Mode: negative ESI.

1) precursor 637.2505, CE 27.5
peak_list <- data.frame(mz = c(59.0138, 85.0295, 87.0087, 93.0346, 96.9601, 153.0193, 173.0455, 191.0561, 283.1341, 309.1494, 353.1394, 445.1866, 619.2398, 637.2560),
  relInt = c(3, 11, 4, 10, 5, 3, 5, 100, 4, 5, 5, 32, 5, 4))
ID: Tentative composition C31H41O14-. Estimated probability 0.78.
Annotated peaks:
  85.0295 = C4H5O2-
  93.0346 = C6H5O-
  173.0455 = C7H9O5-
  191.0561 = C7H11O6-
  283.1341 = C18H19O3-
  309.1494 = C20H21O3-
  353.1394 = C21H21O5-
  445.1866 = C24H29O8-
  619.2398 = C31H39O13-
  637.2560 = C31H41O14- precursor

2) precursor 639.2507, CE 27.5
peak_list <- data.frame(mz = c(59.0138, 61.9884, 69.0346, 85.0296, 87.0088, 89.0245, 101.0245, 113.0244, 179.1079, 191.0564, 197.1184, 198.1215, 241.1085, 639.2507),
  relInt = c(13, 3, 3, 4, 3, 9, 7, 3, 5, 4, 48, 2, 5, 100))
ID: Composition C27H43O17-; not identified further. Estimated probability 0.98.
Annotated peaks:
  59.0138 = C2H3O2-
  69.0346 = C4H5O-
  85.0296 = C4H5O2-
  87.0088 = C3H3O3-
  89.0245 = C3H5O3-
  101.0245 = C4H5O3-
  113.0244 = C5H5O3-
  179.1079 = C11H15O2-
  191.0564 = C7H11O6-
  197.1184 = C11H17O3-
  241.1085 = C12H17O5-
  639.2507 = C27H43O17- precursor

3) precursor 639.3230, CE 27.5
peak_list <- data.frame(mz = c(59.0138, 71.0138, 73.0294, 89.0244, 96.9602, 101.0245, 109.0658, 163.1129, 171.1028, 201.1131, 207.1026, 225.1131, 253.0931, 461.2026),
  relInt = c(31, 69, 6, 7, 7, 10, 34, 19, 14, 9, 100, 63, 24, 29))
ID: Tentative composition C29H51O15-. Estimated probability 0.78.
Annotated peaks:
  59.0138 = C2H3O2-
  71.0138 = C3H3O2-
  73.0294 = C3H5O2-
  89.0244 = C3H5O3-
  101.0245 = C4H5O3-
  109.0658 = C7H9O-
  163.1129 = C11H15O-
  171.1028 = C9H15O3-
  201.1131 = C10H17O4-
  207.1026 = C12H15O3-
  225.1131 = C12H17O4-
  253.0931 = C9H17O8-
  461.2026 = C21H33O11-

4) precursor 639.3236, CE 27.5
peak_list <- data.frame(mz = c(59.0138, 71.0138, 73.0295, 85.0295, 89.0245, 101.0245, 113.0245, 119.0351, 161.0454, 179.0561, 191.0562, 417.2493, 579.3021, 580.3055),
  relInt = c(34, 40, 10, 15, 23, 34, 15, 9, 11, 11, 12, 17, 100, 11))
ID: Composition C29H51O15-; not identified further. Estimated probability 0.93.
Annotated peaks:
  59.0138 = C2H3O2-
  71.0138 = C3H3O2-
  73.0295 = C3H5O2-
  85.0295 = C4H5O2-
  89.0245 = C3H5O3-
  101.0245 = C4H5O3-
  113.0245 = C5H5O3-
  119.0351 = C4H7O4-
  161.0454 = C6H9O5-
  179.0561 = C6H11O6-
  191.0562 = C7H11O6-
  417.2493 = C21H37O8-
  579.3021 = C27H47O13-

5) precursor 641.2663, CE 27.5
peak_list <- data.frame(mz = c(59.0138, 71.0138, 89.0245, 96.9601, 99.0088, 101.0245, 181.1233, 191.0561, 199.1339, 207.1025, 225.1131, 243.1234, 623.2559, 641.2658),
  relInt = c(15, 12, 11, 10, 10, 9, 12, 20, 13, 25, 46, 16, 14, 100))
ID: Likely formula C27H46O17 ([M-H]-, ion C27H45O17-). Estimated probability 0.97.
Annotated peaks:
  59.0138 = C2H3O2-
  71.0138 = C3H3O2-
  89.0245 = C3H5O3-
  99.0088 = C4H3O3-
  101.0245 = C4H5O3-
  181.1233 = C11H17O2-
  191.0561 = C7H11O6-
  199.1339 = C11H19O3-
  207.1025 = C12H15O3-
  225.1131 = C12H17O4-
  243.1234 = C12H19O5-
  623.2559 = C27H43O16-
  641.2658 = C27H45O17- precursor

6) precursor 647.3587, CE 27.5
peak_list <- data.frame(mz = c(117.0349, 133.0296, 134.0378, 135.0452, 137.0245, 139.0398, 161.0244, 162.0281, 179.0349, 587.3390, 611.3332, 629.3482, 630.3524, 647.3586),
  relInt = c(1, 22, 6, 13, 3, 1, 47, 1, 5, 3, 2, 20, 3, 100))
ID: Likely formula C39H52O8 ([M-H]-, ion C39H51O8-). Estimated probability 0.94.
Annotated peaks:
  133.0296 = C8H5O2-
  134.0378 = C8H6O2-•
  135.0452 = C8H7O2-
  137.0245 = C7H5O3-
  161.0244 = C9H5O3-
  179.0349 = C9H7O4-
  587.3390 = C37H47O6-
  629.3482 = C39H49O7-
  647.3586 = C39H51O8- precursor

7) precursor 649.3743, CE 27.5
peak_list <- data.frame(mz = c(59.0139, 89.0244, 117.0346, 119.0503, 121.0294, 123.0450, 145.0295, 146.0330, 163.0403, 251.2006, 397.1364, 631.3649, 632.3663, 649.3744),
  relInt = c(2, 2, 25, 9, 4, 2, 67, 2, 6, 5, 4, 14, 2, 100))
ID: Likely formula C39H54O8 ([M-H]-, ion C39H53O8-). Estimated probability 0.96.
Annotated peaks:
  117.0346 = C8H5O-
  119.0503 = C8H7O-
  121.0294 = C7H5O2-
  145.0295 = C9H5O2-
  163.0403 = C9H7O3-
  631.3649 = C39H51O7-
  649.3744 = C39H53O8- precursor

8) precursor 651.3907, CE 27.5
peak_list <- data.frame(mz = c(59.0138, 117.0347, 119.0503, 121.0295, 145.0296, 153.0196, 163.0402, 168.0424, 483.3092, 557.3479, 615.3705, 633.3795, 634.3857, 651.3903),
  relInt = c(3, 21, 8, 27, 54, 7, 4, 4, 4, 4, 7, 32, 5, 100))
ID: Likely formula C39H56O8 ([M-H]-, ion C39H55O8-). Estimated probability 0.91.
Annotated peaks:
  59.0138 = C2H3O2-
  117.0347 = C8H5O-
  119.0503 = C8H7O-
  121.0295 = C7H5O2-
  145.0296 = C9H5O2-
  153.0196 = C7H5O4-
  163.0402 = C9H7O3-
  615.3705 = C39H51O6-
  633.3795 = C39H53O7-
  651.3903 = C39H55O8- precursor

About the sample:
Study organism: Gardenia jasminoides
Mass spectrometer: Q Exactive
Title: Reference metabolome of Gardenia jasminoides, several tissues, redundant spectra removed
